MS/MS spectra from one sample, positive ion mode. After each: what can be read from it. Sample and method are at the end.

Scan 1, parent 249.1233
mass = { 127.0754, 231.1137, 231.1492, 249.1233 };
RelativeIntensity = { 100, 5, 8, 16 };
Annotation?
Composition C13H17N2O3+; not identified further. Confidence 0.99. Retention 138 s.
Peak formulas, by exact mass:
249.1233 C13H17N2O3+ precursor
231.1137 C13H15N2O2+ (loss of H2O)
127.0754 C7H11O2+ (loss of C6H6N2O)

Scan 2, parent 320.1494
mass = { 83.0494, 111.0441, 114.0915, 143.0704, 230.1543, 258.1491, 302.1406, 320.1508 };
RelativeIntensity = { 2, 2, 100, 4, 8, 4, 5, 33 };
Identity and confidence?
Likely formula C17H21NO5 ([M+H]+, ion C17H22NO5+). Confidence 0.82. Retention 150 s.
Peak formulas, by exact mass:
320.1508 C17H22NO5+ precursor
258.1491 C16H20NO2+ (loss of CH2O3)
230.1543 C15H20NO+ (loss of C2H2O4)
114.0915 C6H12NO+

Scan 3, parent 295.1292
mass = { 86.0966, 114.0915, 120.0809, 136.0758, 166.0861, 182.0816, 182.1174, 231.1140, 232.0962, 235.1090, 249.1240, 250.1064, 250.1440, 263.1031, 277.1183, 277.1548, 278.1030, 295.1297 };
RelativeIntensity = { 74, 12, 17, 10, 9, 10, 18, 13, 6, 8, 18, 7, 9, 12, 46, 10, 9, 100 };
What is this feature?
Likely formula C14H18N2O5 ([M+H]+, ion C14H19N2O5+). Confidence 0.78. Retention 151 s.
Peak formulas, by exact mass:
295.1297 C14H19N2O5+ precursor
278.1030 C14H16NO5+ (loss of NH3)
277.1183 C14H17N2O4+ (loss of H2O)
263.1031 C13H15N2O4+ (loss of CH4O)
249.1240 C13H17N2O3+ (loss of CH2O2)
232.0962 C13H14NO3+ (loss of CH5NO2)
182.1174 C10H16NO2+ (loss of C4H3NO3)
182.0816 C9H12NO3+ (loss of C5H7NO2)
166.0861 C9H12NO2+ (loss of C5H7NO3)
136.0758 C8H10NO+ (loss of C6H9NO4)
120.0809 C8H10N+ (loss of C6H9NO5)
114.0915 C6H12NO+ (loss of C8H7NO4)
86.0966 C5H12N+

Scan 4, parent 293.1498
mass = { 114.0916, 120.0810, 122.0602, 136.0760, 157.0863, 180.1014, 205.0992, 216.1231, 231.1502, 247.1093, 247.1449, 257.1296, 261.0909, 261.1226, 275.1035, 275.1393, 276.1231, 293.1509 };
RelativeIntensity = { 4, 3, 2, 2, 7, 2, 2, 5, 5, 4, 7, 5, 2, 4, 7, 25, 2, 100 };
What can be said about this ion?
Composition C15H21N2O4+; not identified further. Confidence 1.00. Retention 153 s.
Peak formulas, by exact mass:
293.1509 C15H21N2O4+ precursor
276.1231 C15H18NO4+ (loss of NH3)
275.1393 C15H19N2O3+ (loss of H2O)
257.1296 C15H17N2O2+ (loss of 2 H2O)
247.1449 C14H19N2O2+ (loss of CH2O2)
231.1502 C14H19N2O+ (loss of CH2O3)
216.1231 C10H18NO4+ (loss of C5H3N)
180.1014 C10H14NO2+ (loss of C5H7NO2)
157.0863 C8H13O3+ (loss of C7H8N2O)
136.0760 C8H10NO+ (loss of C7H11NO3)
122.0602 C7H8NO+ (loss of C8H13NO3)
120.0810 C8H10N+ (loss of C7H11NO4)
114.0916 C6H12NO+ (loss of C9H9NO3)

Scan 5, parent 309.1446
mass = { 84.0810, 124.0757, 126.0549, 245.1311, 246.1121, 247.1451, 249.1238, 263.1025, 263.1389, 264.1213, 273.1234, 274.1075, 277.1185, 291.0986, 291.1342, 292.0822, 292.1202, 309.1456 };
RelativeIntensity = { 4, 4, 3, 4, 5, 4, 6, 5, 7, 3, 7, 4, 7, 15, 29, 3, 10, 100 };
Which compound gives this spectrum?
Composition C15H21N2O5+; not identified further. Confidence 0.99. Retention 140 s.
Peak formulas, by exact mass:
309.1456 C15H21N2O5+ precursor
291.1342 C15H19N2O4+ (loss of H2O)
277.1185 C14H17N2O4+ (loss of CH4O)
274.1075 C15H16NO4+ (loss of H2O + NH3)
273.1234 C15H17N2O3+ (loss of 2 H2O)
263.1389 C14H19N2O3+ (loss of CH2O2)
263.1025 C13H15N2O4+ (loss of C2H6O)
249.1238 C13H17N2O3+ (loss of C2H4O2)
247.1451 C14H19N2O2+ (loss of CH2O3)
246.1121 C14H16NO3+ (loss of CH5NO2)
126.0549 C6H8NO2+ (loss of C9H13NO3)
124.0757 C7H10NO+ (loss of C8H11NO4)
84.0810 C5H10N+

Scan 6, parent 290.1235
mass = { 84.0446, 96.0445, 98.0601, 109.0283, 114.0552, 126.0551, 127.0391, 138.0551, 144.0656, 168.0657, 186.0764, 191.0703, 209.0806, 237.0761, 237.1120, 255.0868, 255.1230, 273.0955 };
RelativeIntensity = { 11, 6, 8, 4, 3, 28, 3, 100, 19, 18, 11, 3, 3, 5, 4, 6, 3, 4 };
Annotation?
Composition C12H20NO7+; not identified further. Confidence 1.00. Retention 145 s.
Peak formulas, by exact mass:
255.0868 C12H15O6+ (loss of H2O + NH3)
237.0761 C12H13O5+ (loss of 2 H2O + NH3)
186.0764 C8H12NO4+ (loss of C4H8O3)
168.0657 C8H10NO3+ (loss of C4H10O4)
144.0656 C6H10NO3+ (loss of C6H10O4)
138.0551 C7H8NO2+ (loss of C5H12O5)
126.0551 C6H8NO2+ (loss of C6H12O5)
98.0601 C5H8NO+ (loss of C7H12O6)
96.0445 C5H6NO+ (loss of C7H14O6)
84.0446 C4H6NO+

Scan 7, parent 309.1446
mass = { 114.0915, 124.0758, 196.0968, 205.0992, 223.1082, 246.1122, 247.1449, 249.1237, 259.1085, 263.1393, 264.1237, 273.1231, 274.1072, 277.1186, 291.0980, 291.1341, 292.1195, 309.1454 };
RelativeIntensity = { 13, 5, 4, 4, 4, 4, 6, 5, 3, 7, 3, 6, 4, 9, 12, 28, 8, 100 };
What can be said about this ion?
Composition C15H21N2O5+; not identified further. Confidence 1.00. Retention 152 s.
Peak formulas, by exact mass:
309.1454 C15H21N2O5+ precursor
291.1341 C15H19N2O4+ (loss of H2O)
277.1186 C14H17N2O4+ (loss of CH4O)
274.1072 C15H16NO4+ (loss of H2O + NH3)
273.1231 C15H17N2O3+ (loss of 2 H2O)
264.1237 C14H18NO4+ (loss of CH3NO)
263.1393 C14H19N2O3+ (loss of CH2O2)
259.1085 C14H15N2O3+ (loss of CH6O2)
249.1237 C13H17N2O3+ (loss of C2H4O2)
247.1449 C14H19N2O2+ (loss of CH2O3)
246.1122 C14H16NO3+ (loss of CH5NO2)
223.1082 C11H15N2O3+ (loss of C4H6O2)
196.0968 C10H14NO3+ (loss of C5H7NO2)
124.0758 C7H10NO+ (loss of C8H11NO4)
114.0915 C6H12NO+ (loss of C9H9NO4)

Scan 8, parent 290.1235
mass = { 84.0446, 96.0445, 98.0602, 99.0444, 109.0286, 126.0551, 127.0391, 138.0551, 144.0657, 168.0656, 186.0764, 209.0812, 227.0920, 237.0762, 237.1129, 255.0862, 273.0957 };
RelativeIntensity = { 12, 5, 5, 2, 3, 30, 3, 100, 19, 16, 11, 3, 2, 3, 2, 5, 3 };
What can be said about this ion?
Composition C12H20NO7+; not identified further. Likely class: Organooxygen compounds. Confidence 1.00. Retention 139 s.
Peak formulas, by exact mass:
255.0862 C12H15O6+ (loss of H2O + NH3)
186.0764 C8H12NO4+ (loss of C4H8O3)
168.0656 C8H10NO3+ (loss of C4H10O4)
144.0657 C6H10NO3+ (loss of C6H10O4)
138.0551 C7H8NO2+ (loss of C5H12O5)
126.0551 C6H8NO2+ (loss of C6H12O5)
98.0602 C5H8NO+ (loss of C7H12O6)
96.0445 C5H6NO+ (loss of C7H14O6)
84.0446 C4H6NO+

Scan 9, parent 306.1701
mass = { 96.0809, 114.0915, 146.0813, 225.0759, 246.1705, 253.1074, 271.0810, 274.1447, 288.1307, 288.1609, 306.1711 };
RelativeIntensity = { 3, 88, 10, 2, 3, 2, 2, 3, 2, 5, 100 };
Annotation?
Tentative composition C17H24NO4+. Confidence 0.89. Retention 146 s.
Peak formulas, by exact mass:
306.1711 C17H24NO4+ precursor
146.0813 C6H12NO3+ (loss of C11H12O)
114.0915 C6H12NO+ (loss of C11H12O3)

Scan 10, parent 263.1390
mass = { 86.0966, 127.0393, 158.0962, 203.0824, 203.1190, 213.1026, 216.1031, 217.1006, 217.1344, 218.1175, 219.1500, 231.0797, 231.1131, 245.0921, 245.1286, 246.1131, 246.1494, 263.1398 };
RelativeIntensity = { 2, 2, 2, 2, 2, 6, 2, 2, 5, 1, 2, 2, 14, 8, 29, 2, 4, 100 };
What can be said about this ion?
Composition C14H19N2O3+; not identified further. Confidence 0.99. Retention 152 s.
Peak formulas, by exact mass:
263.1398 C14H19N2O3+ precursor
246.1131 C14H16NO3+ (loss of NH3)
245.1286 C14H17N2O2+ (loss of H2O)
231.1131 C13H15N2O2+ (loss of CH4O)
219.1500 C13H19N2O+ (loss of CO2)
218.1175 C13H16NO2+ (loss of CH3NO)
217.1344 C13H17N2O+ (loss of CH2O2)
213.1026 C13H13N2O+ (loss of CH6O2)
203.1190 C12H15N2O+ (loss of C2H4O2)
203.0824 C11H11N2O2+ (loss of C3H8O)
158.0962 C11H12N+ (loss of C3H7NO3)
127.0393 C6H7O3+ (loss of C8H12N2)
86.0966 C5H12N+ (loss of C9H7NO3)

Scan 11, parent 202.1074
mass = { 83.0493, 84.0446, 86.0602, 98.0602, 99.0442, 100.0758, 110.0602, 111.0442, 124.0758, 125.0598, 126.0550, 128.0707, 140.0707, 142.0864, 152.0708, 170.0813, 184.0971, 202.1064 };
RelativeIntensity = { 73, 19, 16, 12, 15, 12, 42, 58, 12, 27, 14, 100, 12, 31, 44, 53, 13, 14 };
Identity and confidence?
Composition C9H16NO4+; not identified further. Confidence 1.00. Retention 139 s.
Peak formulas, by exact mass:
202.1064 C9H16NO4+ precursor
184.0971 C9H14NO3+ (loss of H2O)
170.0813 C8H12NO3+ (loss of CH4O)
152.0708 C8H10NO2+ (loss of CH6O2)
142.0864 C7H12NO2+ (loss of C2H4O2)
140.0707 C7H10NO2+ (loss of C2H6O2)
128.0707 C6H10NO2+ (loss of C3H6O2)
126.0550 C6H8NO2+ (loss of C3H8O2)
125.0598 C7H9O2+ (loss of C2H7NO2)
124.0758 C7H10NO+ (loss of C2H6O3)
111.0442 C6H7O2+ (loss of C3H9NO2)
110.0602 C6H8NO+ (loss of C3H8O3)
100.0758 C5H10NO+ (loss of C4H6O3)
99.0442 C5H7O2+ (loss of C4H9NO2)
98.0602 C5H8NO+ (loss of C4H8O3)
86.0602 C4H8NO+ (loss of C5H8O3)
84.0446 C4H6NO+ (loss of C5H10O3)
83.0493 C5H7O+ (loss of C4H9NO3)

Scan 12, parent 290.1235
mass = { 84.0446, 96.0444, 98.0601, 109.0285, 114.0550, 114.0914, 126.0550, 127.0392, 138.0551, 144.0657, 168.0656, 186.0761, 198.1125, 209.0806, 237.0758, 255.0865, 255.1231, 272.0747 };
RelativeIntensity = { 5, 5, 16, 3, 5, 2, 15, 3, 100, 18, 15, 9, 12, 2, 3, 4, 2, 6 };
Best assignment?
Composition C12H20NO7+; not identified further. Confidence 1.00. Retention 152 s.
Peak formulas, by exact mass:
255.0865 C12H15O6+ (loss of H2O + NH3)
198.1125 C10H16NO3+ (loss of C2H4O4)
186.0761 C8H12NO4+ (loss of C4H8O3)
168.0656 C8H10NO3+ (loss of C4H10O4)
144.0657 C6H10NO3+ (loss of C6H10O4)
138.0551 C7H8NO2+ (loss of C5H12O5)
126.0550 C6H8NO2+ (loss of C6H12O5)
114.0550 C5H8NO2+ (loss of C7H12O5)
98.0601 C5H8NO+ (loss of C7H12O6)
96.0444 C5H6NO+ (loss of C7H14O6)
84.0446 C4H6NO+

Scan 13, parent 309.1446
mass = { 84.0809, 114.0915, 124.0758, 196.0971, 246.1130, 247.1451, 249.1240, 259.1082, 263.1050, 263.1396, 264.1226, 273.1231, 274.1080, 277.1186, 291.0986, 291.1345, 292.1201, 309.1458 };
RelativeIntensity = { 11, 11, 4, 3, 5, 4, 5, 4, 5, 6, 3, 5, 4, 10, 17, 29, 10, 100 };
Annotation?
Composition C15H21N2O5+; not identified further. Confidence 0.99. Retention 146 s.
Peak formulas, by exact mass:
309.1458 C15H21N2O5+ precursor
291.1345 C15H19N2O4+ (loss of H2O)
277.1186 C14H17N2O4+ (loss of CH4O)
274.1080 C15H16NO4+ (loss of H2O + NH3)
273.1231 C15H17N2O3+ (loss of 2 H2O)
264.1226 C14H18NO4+ (loss of CH3NO)
263.1396 C14H19N2O3+ (loss of CH2O2)
259.1082 C14H15N2O3+ (loss of CH6O2)
249.1240 C13H17N2O3+ (loss of C2H4O2)
247.1451 C14H19N2O2+ (loss of CH2O3)
246.1130 C14H16NO3+ (loss of CH5NO2)
196.0971 C10H14NO3+ (loss of C5H7NO2)
124.0758 C7H10NO+ (loss of C8H11NO4)
114.0915 C6H12NO+ (loss of C9H9NO4)
84.0809 C5H10N+

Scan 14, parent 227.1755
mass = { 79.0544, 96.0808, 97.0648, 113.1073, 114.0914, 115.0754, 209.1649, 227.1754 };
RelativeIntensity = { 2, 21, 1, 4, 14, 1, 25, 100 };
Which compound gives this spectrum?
Composition C12H23N2O2+; not identified further. Confidence 0.99. Retention 143 s.
Peak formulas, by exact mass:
227.1754 C12H23N2O2+ precursor
209.1649 C12H21N2O+ (loss of H2O)
114.0914 C6H12NO+ (loss of C6H11NO)
113.1073 C6H13N2+ (loss of C6H10O2)
96.0808 C6H10N+ (loss of C6H13NO2)
79.0544 C6H7+ (loss of C6H16N2O2)

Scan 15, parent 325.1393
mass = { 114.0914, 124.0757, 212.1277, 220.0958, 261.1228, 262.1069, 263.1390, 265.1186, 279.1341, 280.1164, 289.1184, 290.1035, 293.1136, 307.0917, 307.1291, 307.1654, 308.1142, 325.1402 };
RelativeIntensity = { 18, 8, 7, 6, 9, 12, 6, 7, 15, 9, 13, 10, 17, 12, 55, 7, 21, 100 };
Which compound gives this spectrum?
Composition C15H21N2O6+; not identified further. Confidence 0.99. Retention 148 s.
Peak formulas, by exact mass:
325.1402 C15H21N2O6+ precursor
307.1291 C15H19N2O5+ (loss of H2O)
293.1136 C14H17N2O5+ (loss of CH4O)
290.1035 C15H16NO5+ (loss of H2O + NH3)
289.1184 C15H17N2O4+ (loss of 2 H2O)
279.1341 C14H19N2O4+ (loss of CH2O2)
265.1186 C13H17N2O4+ (loss of C2H4O2)
263.1390 C14H19N2O3+ (loss of CH2O3)
262.1069 C14H16NO4+ (loss of CH5NO2)
261.1228 C14H17N2O3+ (loss of CH2O2 + H2O)
212.1277 C11H18NO3+ (loss of C4H3NO3)
124.0757 C7H10NO+
114.0914 C6H12NO+

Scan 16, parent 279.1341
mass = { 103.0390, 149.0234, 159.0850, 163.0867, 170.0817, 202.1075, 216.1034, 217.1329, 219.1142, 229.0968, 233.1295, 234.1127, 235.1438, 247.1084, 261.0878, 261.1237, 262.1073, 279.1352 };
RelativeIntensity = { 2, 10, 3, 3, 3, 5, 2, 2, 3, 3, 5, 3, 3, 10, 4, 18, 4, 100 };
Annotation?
Composition C14H19N2O4+; not identified further. Confidence 0.95. Retention 141 s.
Peak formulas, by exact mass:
279.1352 C14H19N2O4+ precursor
262.1073 C14H16NO4+ (loss of NH3)
261.1237 C14H17N2O3+ (loss of H2O)
247.1084 C13H15N2O3+ (loss of CH4O)
235.1438 C13H19N2O2+ (loss of CO2)
234.1127 C13H16NO3+ (loss of CH3NO)
233.1295 C13H17N2O2+ (loss of CH2O2)
229.0968 C13H13N2O2+ (loss of CH6O2)
217.1329 C13H17N2O+ (loss of CH2O3)
202.1075 C9H16NO4+ (loss of C5H3N)
170.0817 C8H12NO3+ (loss of C6H7NO)
163.0867 C9H11N2O+ (loss of C5H8O3)
149.0234 C8H5O3+ (loss of C6H14N2O)
103.0390 C4H7O3+ (loss of C10H12N2O)

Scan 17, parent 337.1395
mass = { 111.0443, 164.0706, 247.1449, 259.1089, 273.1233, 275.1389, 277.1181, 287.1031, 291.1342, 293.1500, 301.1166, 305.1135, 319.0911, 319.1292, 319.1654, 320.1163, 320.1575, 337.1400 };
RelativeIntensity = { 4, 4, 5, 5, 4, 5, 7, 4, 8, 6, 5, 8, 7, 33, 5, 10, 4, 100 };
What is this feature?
Likely formula C16H20N2O6 ([M+H]+, ion C16H21N2O6+). Confidence 0.76. Retention 143 s.
Peak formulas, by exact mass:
337.1400 C16H21N2O6+ precursor
319.1292 C16H19N2O5+ (loss of H2O)
305.1135 C15H17N2O5+ (loss of CH4O)
293.1500 C15H21N2O4+ (loss of CO2)
291.1342 C15H19N2O4+ (loss of CH2O2)
287.1031 C15H15N2O4+ (loss of CH6O2)
277.1181 C14H17N2O4+ (loss of C2H4O2)
275.1389 C15H19N2O3+ (loss of CH2O3)
273.1233 C15H17N2O3+ (loss of CH2O2 + H2O)
259.1089 C14H15N2O3+ (loss of C2H6O3)
247.1449 C14H19N2O2+ (loss of C2H2O4)
164.0706 C9H10NO2+ (loss of C7H11NO4)
111.0443 C6H7O2+

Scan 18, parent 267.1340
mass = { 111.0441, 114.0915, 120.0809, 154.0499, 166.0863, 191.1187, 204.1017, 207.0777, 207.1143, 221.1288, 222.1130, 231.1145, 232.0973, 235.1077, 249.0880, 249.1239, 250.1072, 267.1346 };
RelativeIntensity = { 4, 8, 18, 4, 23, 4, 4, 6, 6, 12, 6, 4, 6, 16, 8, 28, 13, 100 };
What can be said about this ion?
Likely formula C13H18N2O4 ([M+H]+, ion C13H19N2O4+). Confidence 0.89. Retention 146 s.
Peak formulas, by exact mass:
267.1346 C13H19N2O4+ precursor
250.1072 C13H16NO4+ (loss of NH3)
249.1239 C13H17N2O3+ (loss of H2O)
235.1077 C12H15N2O3+ (loss of CH4O)
232.0973 C13H14NO3+ (loss of H2O + NH3)
222.1130 C12H16NO3+ (loss of CH3NO)
221.1288 C12H17N2O2+ (loss of CH2O2)
204.1017 C12H14NO2+ (loss of CH5NO2)
191.1187 C11H15N2O+ (loss of C2H4O3)
166.0863 C9H12NO2+ (loss of C4H7NO2)
154.0499 C7H8NO3+ (loss of C6H11NO)
120.0809 C8H10N+ (loss of C5H9NO4)
114.0915 C6H12NO+ (loss of C7H7NO3)
111.0441 C6H7O2+ (loss of C7H12N2O2)

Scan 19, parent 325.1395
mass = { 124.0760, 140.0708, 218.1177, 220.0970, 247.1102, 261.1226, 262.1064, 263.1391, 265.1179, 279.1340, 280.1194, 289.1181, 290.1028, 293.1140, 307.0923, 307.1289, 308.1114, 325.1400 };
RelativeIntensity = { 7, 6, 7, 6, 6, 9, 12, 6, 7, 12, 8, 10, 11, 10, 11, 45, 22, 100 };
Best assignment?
Composition C15H21N2O6+; not identified further. Confidence 0.99. Retention 140 s.
Peak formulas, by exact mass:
325.1400 C15H21N2O6+ precursor
307.1289 C15H19N2O5+ (loss of H2O)
293.1140 C14H17N2O5+ (loss of CH4O)
290.1028 C15H16NO5+ (loss of H2O + NH3)
289.1181 C15H17N2O4+ (loss of 2 H2O)
279.1340 C14H19N2O4+ (loss of CH2O2)
265.1179 C13H17N2O4+ (loss of C2H4O2)
263.1391 C14H19N2O3+ (loss of CH2O3)
220.0970 C12H14NO3+ (loss of C3H7NO3)
218.1177 C13H16NO2+ (loss of C2H5NO4)
140.0708 C7H10NO2+ (loss of C8H11NO4)
124.0760 C7H10NO+

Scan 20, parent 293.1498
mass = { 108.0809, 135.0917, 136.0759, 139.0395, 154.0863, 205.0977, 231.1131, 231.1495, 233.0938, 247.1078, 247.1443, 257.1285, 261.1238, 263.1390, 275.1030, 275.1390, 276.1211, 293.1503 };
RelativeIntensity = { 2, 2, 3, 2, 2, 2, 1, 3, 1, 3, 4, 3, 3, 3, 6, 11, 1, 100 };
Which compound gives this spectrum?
Composition C15H21N2O4+; not identified further. Confidence 1.00. Retention 144 s.
Peak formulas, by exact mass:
293.1503 C15H21N2O4+ precursor
275.1390 C15H19N2O3+ (loss of H2O)
263.1390 C14H19N2O3+ (loss of CH2O)
261.1238 C14H17N2O3+ (loss of CH4O)
257.1285 C15H17N2O2+ (loss of 2 H2O)
247.1443 C14H19N2O2+ (loss of CH2O2)
247.1078 C13H15N2O3+ (loss of C2H6O)
231.1495 C14H19N2O+ (loss of CH2O3)
231.1131 C13H15N2O2+ (loss of C2H6O2)
205.0977 C11H13N2O2+ (loss of C4H8O2)
154.0863 C8H12NO2+ (loss of C7H9NO2)
139.0395 C7H7O3+ (loss of C8H14N2O)
136.0759 C8H10NO+ (loss of C7H11NO3)
135.0917 C8H11N2+ (loss of C7H10O4)
108.0809 C7H10N+ (loss of C8H11NO4)

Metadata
Source given for the study: Ocean Environmental Samples
Acquired on: Q Exactive
Study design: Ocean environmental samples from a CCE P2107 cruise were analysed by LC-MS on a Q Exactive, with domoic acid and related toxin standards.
Setting: ocean, CCE P2107 cruise
Method: Q Exactive
Project: 220420 CCEP2107JA EnvMetabOrbi
Keywords: Ocean
